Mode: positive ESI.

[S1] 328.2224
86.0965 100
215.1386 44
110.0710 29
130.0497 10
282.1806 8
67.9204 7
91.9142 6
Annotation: Composition C16H30N3O4+; not identified further. Estimated probability 1.00. RT = 1.6 min.
Annotated peaks: m/z 86.0965 C5H12N+; m/z 110.0710 C5H8N3+; m/z 130.0497 C5H8NO3+ loss of C11H22N2O; m/z 215.1386 C10H19N2O3+ loss of C6H11NO; m/z 282.1806 C14H24N3O3+ loss of C2H6O

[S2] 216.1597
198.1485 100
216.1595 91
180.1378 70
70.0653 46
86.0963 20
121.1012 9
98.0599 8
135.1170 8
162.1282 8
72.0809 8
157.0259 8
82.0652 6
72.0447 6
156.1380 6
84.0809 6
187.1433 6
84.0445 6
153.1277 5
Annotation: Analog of swainsonine (OC1CN2CCCC(O)C2C1O); mass difference +42.0470, +C3H6. Formula C11H21NO3, [M+H]+. The scaffold is a hypothesis. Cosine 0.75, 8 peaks. RT = 2.1 min.
Annotated peaks: m/z 70.0653 C4H8N+ loss of C7H14O3; m/z 82.0652 C5H8N+ loss of C6H14O3; m/z 84.0809 C5H10N+ loss of C6H12O3; m/z 121.1012 C9H13+ loss of C2H9NO3; m/z 135.1170 C10H15+ loss of CH7NO3; m/z 162.1282 C11H16N+ loss of 3 H2O; m/z 180.1378 C11H18NO+ loss of 2 H2O; m/z 198.1485 C11H20NO2+ loss of H2O; m/z 216.1595 C11H22NO3+ precursor

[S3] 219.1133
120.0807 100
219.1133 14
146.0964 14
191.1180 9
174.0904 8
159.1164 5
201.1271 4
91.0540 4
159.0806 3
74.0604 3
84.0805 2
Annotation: Composition C12H15N2O2+; not identified further. Estimated probability 1.00. RT = 2.3 min.
Chance of each structure for C12H14N2O2 [M+H]+: Cyclo(L-Phe-Ala), CC1NC(=O)C(Cc2ccccc2)NC1=O (46%); something else (54%)
Annotated peaks: m/z 91.0540 C7H7+ loss of C5H8N2O2; m/z 120.0807 C8H10N+ loss of C4H5NO2; m/z 146.0964 C10H12N+ loss of C2H3NO2; m/z 174.0904 C11H12NO+ loss of CH3NO; m/z 191.1180 C11H15N2O+ loss of CO; m/z 219.1133 C12H15N2O2+ precursor

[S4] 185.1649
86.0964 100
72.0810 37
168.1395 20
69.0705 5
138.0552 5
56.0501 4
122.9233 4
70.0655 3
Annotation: Composition C10H21N2O+; not identified further. May be an in-source fragment. Estimated probability 1.00. RT = 2.3 min.
Annotated peaks: m/z 56.0501 C3H6N+ loss of C7H15NO; m/z 69.0705 C5H9+ loss of C5H12N2O; m/z 72.0810 C4H10N+ loss of C6H11NO; m/z 86.0964 C5H12N+ loss of C5H9NO

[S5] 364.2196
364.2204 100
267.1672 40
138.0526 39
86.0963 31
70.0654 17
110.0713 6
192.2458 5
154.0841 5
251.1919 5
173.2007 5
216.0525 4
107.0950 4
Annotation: Ion C17H31N3NaO4+, likely [M+Na]+ of C17H31N3O4; structure open. Estimated probability 0.93. RT = 2.4 min.
Chance of each structure for C17H31N3O4 [M+Na]+: Ile-Leu-Pro, CCC(C)C(N)C(=O)NC(CC(C)C)C(=O)N1CCCC1C(=O)O (6%); Ile-Ile-Pro, CCC(C)C(N)C(=O)NC(C(=O)N1CCCC1C(=O)O)C(C)CC (5%); something else (89%)
Annotated peaks: m/z 70.0654 C4H8N+; m/z 86.0963 C5H12N+; m/z 110.0713 C5H8N3+; m/z 138.0526 C5H9NNaO2+; m/z 154.0841 C6H13NNaO2+; m/z 173.2007 C10H25N2+ loss of C7H6NNaO4; m/z 267.1672 C12H24N2NaO3+ loss of C5H7NO; m/z 364.2204 C17H31N3NaO4+ precursor

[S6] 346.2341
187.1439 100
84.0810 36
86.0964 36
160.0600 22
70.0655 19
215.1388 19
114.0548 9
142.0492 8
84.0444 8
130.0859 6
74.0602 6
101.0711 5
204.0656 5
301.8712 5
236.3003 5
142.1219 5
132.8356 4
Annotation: Ion C16H32N3O5+, likely [M+H]+ of C16H31N3O5; structure open. Likely class: Polypeptides. Estimated probability 0.98. RT = 2.6 min.
Annotated peaks: m/z 70.0655 C4H8N+; m/z 74.0602 C3H8NO+; m/z 84.0444 C4H6NO+; m/z 84.0810 C5H10N+; m/z 86.0964 C5H12N+; m/z 101.0711 C4H9N2O+; m/z 114.0548 C5H8NO2+; m/z 130.0859 C6H12NO2+; m/z 142.0492 C6H8NO3+; m/z 142.1219 C8H16NO+; m/z 160.0600 C6H10NO4+ loss of C10H22N2O; m/z 187.1439 C9H19N2O2+ loss of C7H13NO3; m/z 215.1388 C10H19N2O3+ loss of C6H13NO2

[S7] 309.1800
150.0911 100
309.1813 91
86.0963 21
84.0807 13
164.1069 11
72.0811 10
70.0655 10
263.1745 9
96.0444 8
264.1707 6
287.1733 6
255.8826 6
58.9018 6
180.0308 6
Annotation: Composition C16H25N2O4+; not identified further. Estimated probability 0.99. RT = 2.7 min.
Annotated peaks: m/z 70.0655 C4H8N+; m/z 72.0811 C4H10N+; m/z 84.0807 C5H10N+; m/z 86.0963 C5H12N+; m/z 96.0444 C5H6NO+; m/z 150.0911 C9H12NO+ loss of C7H13NO3; m/z 164.1069 C10H14NO+ loss of C6H11NO3; m/z 263.1745 C15H23N2O2+ loss of CH2O2; m/z 309.1813 C16H25N2O4+ precursor

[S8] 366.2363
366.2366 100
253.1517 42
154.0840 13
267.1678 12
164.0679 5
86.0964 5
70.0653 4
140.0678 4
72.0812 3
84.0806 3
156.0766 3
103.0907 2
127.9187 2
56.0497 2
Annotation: Ion C17H33N3NaO4+, likely [M+Na]+ of C17H33N3O4; structure open. Estimated probability 0.93. RT = 2.8 min.
Annotated peaks: m/z 56.0497 C3H6N+; m/z 70.0653 C4H8N+; m/z 72.0812 C4H10N+; m/z 84.0806 C5H10N+; m/z 86.0964 C5H12N+; m/z 140.0678 C5H11NNaO2+; m/z 154.0840 C6H13NNaO2+; m/z 156.0766 C6H10N3O2+; m/z 164.0679 C7H11NNaO2+; m/z 253.1517 C11H22N2NaO3+ loss of C6H11NO; m/z 267.1678 C12H24N2NaO3+ loss of C5H9NO; m/z 366.2366 C17H33N3NaO4+ precursor

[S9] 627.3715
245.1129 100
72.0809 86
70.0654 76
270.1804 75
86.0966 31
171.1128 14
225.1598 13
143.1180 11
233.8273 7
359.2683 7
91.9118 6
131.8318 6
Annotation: Ion C29H51N6O9+, likely [M+H]+ of C29H50N6O9; structure open. Estimated probability 0.93. RT = 3.1 min.
Annotated peaks: m/z 70.0654 C4H8N+; m/z 72.0809 C4H10N+; m/z 86.0966 C5H12N+; m/z 143.1180 C7H15N2O+; m/z 171.1128 C8H15N2O2+; m/z 225.1598 C12H21N2O2+; m/z 245.1129 C10H17N2O5+; m/z 270.1804 C13H24N3O3+; m/z 359.2683 C22H35N2O2+

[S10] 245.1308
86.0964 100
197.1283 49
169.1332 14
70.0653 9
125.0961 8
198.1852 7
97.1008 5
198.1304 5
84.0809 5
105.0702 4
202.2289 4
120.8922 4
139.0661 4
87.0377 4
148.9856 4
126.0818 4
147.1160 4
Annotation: Ion C11H21N2O2S+, likely [M+H]+ of C11H20N2O2S; structure open. Likely class: Carboximidic acids and derivatives. Estimated probability 0.93. RT = 3.2 min.
Chance of each structure for C11H20N2O2S [M+H]+: 3-butan-2-yl-6-(2-methylsulfanylethyl)piperazine-2,5-dione, CCC(C)C1NC(=O)C(CCSC)NC1=O (in silico) (6%); cyclo(L-leucyl-methionyl), CSCCC1NC(=O)C(CC(C)C)NC1=O (6%); something else (88%)
Annotated peaks: m/z 70.0653 C4H8N+ loss of C7H13NO2S; m/z 84.0809 C5H10N+ loss of C6H11NO2S; m/z 86.0964 C5H12N+ loss of C6H9NO2S; m/z 97.1008 C7H13+ loss of C4H8N2O2S; m/z 105.0702 C8H9+ loss of C3H12N2O2S; m/z 125.0961 C8H13O+ loss of C3H8N2OS; m/z 169.1332 C9H17N2O+ loss of C2H4OS; m/z 197.1283 C10H17N2O2+ loss of CH4S

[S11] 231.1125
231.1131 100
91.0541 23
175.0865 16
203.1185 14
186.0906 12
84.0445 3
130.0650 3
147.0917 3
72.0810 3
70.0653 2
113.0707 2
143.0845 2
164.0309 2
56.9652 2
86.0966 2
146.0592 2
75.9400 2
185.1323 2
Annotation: Composition C13H15N2O2+; not identified further. Estimated probability 0.99. RT = 3.2 min.
Annotated peaks: m/z 70.0653 C4H8N+ loss of C9H7NO2; m/z 72.0810 C4H10N+ loss of C9H5NO2; m/z 84.0445 C4H6NO+ loss of C9H9NO; m/z 91.0541 C7H7+ loss of C6H8N2O2; m/z 113.0707 C5H9N2O+ loss of C8H6O; m/z 130.0650 C9H8N+ loss of C4H7NO2; m/z 143.0845 C11H11+ loss of C2H4N2O2; m/z 146.0592 C9H8NO+ loss of C4H7NO; m/z 147.0917 C9H11N2+ loss of C4H4O2; m/z 175.0865 C10H11N2O+ loss of C3H4O; m/z 186.0906 C12H12NO+ loss of CH3NO; m/z 203.1185 C12H15N2O+ loss of CO; m/z 231.1131 C13H15N2O2+ precursor

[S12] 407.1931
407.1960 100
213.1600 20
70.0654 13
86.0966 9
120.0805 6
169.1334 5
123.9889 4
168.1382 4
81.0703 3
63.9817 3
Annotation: Ion C22H28N2NaO4+, likely [M+Na]+ of C22H28N2O4; structure open. Another ion of the same compound would help confirm this. Estimated probability 0.91. RT = 3.5 min.
Annotated peaks: m/z 70.0654 C4H8N+; m/z 81.0703 C6H9+; m/z 86.0966 C5H12N+; m/z 120.0805 C8H10N+; m/z 168.1382 C10H18NO+; m/z 169.1334 C9H17N2O+; m/z 407.1960 C22H28N2NaO4+ precursor

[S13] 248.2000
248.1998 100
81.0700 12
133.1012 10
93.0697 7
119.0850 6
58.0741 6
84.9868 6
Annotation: Composition C16H26NO+; not identified further. Estimated probability 0.96. RT = 4.2 min.
Annotated peaks: m/z 81.0700 C6H9+ loss of C10H17NO; m/z 93.0697 C7H9+ loss of C9H17NO; m/z 119.0850 C9H11+ loss of C7H15NO; m/z 133.1012 C10H13+ loss of C6H13NO; m/z 248.1998 C16H26NO+ precursor

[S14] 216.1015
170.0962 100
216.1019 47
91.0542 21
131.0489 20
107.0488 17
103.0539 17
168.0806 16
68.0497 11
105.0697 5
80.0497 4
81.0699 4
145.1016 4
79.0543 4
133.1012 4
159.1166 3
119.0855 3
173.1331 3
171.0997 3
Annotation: Neutral formula C13H13NO2 ([M+H]+); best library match 3-phenyl-2-pyrrolylpropanoic acid, SMILES O=C(O)C(Cc1ccccc1)n1cccc1. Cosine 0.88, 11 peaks. RT = 4.3 min.
Annotated peaks: m/z 68.0497 C4H6N+ loss of C9H8O2; m/z 79.0543 C6H7+ loss of C7H7NO2; m/z 80.0497 C5H6N+ loss of C8H8O2; m/z 91.0542 C7H7+ benzyl/tropylium; m/z 103.0539 C8H7+ loss of C5H7NO2; m/z 105.0697 C8H9+ loss of C5H5NO2; m/z 107.0488 C7H7O+ loss of C6H7NO; m/z 131.0489 C9H7O+ loss of C4H7NO; m/z 168.0806 C12H10N+ loss of CH4O2; m/z 170.0962 C12H12N+ loss of CH2O2; m/z 216.1019 C13H14NO2+ precursor

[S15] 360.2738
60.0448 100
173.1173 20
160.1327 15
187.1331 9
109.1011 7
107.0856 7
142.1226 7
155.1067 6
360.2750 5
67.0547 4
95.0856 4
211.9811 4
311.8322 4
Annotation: Composition C19H38NO5+; not identified further. Estimated probability 0.97. RT = 4.4 min.
Annotated peaks: m/z 60.0448 C2H6NO+; m/z 67.0547 C5H7+; m/z 95.0856 C7H11+; m/z 107.0856 C8H11+; m/z 109.1011 C8H13+; m/z 142.1226 C8H16NO+; m/z 155.1067 C9H15O2+; m/z 160.1327 C8H18NO2+; m/z 173.1173 C9H17O3+ loss of C10H21NO2; m/z 187.1331 C10H19O3+ loss of C9H19NO2; m/z 360.2750 C19H38NO5+ precursor

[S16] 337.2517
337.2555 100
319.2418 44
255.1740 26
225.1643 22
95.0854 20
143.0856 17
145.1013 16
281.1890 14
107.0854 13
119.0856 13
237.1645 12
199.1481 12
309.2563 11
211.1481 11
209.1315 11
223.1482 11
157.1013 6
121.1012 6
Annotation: No annotation. RT = 5.1 min

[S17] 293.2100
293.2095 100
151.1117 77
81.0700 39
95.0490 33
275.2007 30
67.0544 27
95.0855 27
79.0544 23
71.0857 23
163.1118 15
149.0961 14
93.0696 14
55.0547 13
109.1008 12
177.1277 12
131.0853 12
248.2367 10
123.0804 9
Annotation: Level 3: related to FA 18:3;O, with -H2 (-2.0157 Da). Formula C18H28O3, [M+H]+. The scaffold is a hypothesis. RT = 5.1 min.
Annotated peaks: m/z 55.0547 C4H7+; m/z 67.0544 C5H7+; m/z 71.0857 C5H11+; m/z 79.0544 C6H7+; m/z 81.0700 C6H9+; m/z 93.0696 C7H9+; m/z 95.0490 C6H7O+ loss of C12H22O2; m/z 95.0855 C7H11+ loss of C11H18O3; m/z 109.1008 C8H13+ loss of C10H16O3; m/z 123.0804 C8H11O+ loss of C10H18O2; m/z 131.0853 C10H11+ loss of C8H18O3; m/z 149.0961 C10H13O+ loss of C8H16O2; m/z 151.1117 C10H15O+ loss of C8H14O2; m/z 163.1118 C11H15O+ loss of C7H14O2; m/z 177.1277 C12H17O+ loss of C6H12O2; m/z 275.2007 C18H27O2+ loss of H2O; m/z 293.2095 C18H29O3+ precursor

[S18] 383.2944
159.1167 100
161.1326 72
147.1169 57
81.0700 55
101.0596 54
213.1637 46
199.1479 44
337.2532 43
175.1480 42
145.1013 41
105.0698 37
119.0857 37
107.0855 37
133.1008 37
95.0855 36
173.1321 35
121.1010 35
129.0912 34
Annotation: Composition C26H39O2+; not identified further. Likely class: Steroids and steroid derivatives. Estimated probability 0.99. RT = 5.6 min.
Annotated peaks: m/z 81.0700 C6H9+; m/z 95.0855 C7H11+; m/z 101.0596 C5H9O2+; m/z 105.0698 C8H9+; m/z 107.0855 C8H11+; m/z 119.0857 C9H11+; m/z 121.1010 C9H13+; m/z 129.0912 C7H13O2+; m/z 133.1008 C10H13+; m/z 145.1013 C11H13+; m/z 147.1169 C11H15+; m/z 159.1167 C12H15+; m/z 161.1326 C12H17+; m/z 173.1321 C13H17+; m/z 175.1480 C13H19+; m/z 199.1479 C15H19+ loss of C11H20O2; m/z 213.1637 C16H21+ loss of C10H18O2; m/z 337.2532 C24H33O+ loss of C2H6O

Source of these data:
Source: Mus musculus
Mass spectrometer: Q Exactive
Preparation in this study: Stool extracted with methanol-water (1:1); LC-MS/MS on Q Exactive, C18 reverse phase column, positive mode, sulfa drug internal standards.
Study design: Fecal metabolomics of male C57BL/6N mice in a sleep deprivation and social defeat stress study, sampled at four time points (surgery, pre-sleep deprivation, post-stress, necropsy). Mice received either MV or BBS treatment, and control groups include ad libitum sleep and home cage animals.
Run details: latitude and longitude as deposited: 42.06 N, 87.67 W; method: C18 reverse phase, positive mode, Q Exactive; material: stool; sleep: sleep deprivation; time: necropsy; strain: C57BL/6N; extract: methanol-water (1:1); treatment: MV
Study: ONR Primary - Stool
